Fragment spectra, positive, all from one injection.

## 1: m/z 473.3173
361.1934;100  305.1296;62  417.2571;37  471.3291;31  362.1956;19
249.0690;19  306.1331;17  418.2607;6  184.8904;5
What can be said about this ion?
Ion C29H46O3P+, likely [M+H]+ of C29H45O3P; structure open. Likely class: Benzene and substituted derivatives. Confidence 0.93. It comes off at 569 s.
Peak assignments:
  305.1296 C17H22O3P+
  361.1934 C21H30O3P+
  417.2571 C25H38O3P+ (C4H8 lost)
Possible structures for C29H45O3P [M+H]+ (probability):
  CC(C)(C)c1ccc(OP(C)(=O)Oc2ccc(C(C)(C)C)cc2C(C)(C)C)c(C(C)(C)C)c1: 0.25
  bis(2,4-ditert-butylphenyl) methyl phosphite, COP(Oc1ccc(C(C)(C)C)cc1C(C)(C)C)Oc1ccc(C(C)(C)C)cc1C(C)(C)C: 0.14
  Cc1cc(C(C)(C)C)c(OP(O)Oc2ccc(C(C)(C)C)cc2C(C)(C)C)c(C(C)(C)C)c1: 0.11
  something else: 0.50

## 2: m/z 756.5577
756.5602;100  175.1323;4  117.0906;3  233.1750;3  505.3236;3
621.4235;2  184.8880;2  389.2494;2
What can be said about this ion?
Lipid HexCer 34:0;O4 (C40H79NO10, [M+Na]+); chains and positions are not fixed. This ion alone may not settle the call. Confidence 0.93. It comes off at 579 s.
Peak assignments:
  117.0906 C6H13O2+
  175.1323 C9H19O3+
  233.1750 C12H25O4+
  389.2494 C27H33O2+
  756.5602 C40H79NNaO10+ precursor

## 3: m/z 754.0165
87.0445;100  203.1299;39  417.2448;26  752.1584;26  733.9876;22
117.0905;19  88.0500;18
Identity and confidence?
Formula C21H13F2N7O22 ([M+H]+), rings plus double bonds: 18. No structure assigned. It comes off at 600 s.
Peak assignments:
  87.0445 C4H7O2+

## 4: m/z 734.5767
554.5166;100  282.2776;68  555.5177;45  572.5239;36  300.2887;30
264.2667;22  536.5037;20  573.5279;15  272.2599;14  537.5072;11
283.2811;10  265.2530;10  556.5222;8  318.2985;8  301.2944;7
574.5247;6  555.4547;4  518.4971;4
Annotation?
Ion C40H80NO10+, likely [M+H]+ of C40H79NO10; structure open. Likely class: Sphingolipids. Confidence 0.97. It comes off at 578 s.
Peak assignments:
  265.2530 C18H33O+
  300.2887 C18H38NO2+
  536.5037 C34H66NO3+
  554.5166 C34H68NO4+
  572.5239 C34H70NO5+

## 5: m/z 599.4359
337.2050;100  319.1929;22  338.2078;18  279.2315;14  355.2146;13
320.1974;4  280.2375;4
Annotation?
Unknown. It comes off at 504 s.

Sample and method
Species: Mus musculus
MS platform: maXis
Preparation in this study: C18 reversed-phase UHPLC, Bruker maXis Impact QTOF, positive polarity LC-MS/MS.
Sample: method: C18 reversed-phase UHPLC, positive mode, maXis Impact
Title: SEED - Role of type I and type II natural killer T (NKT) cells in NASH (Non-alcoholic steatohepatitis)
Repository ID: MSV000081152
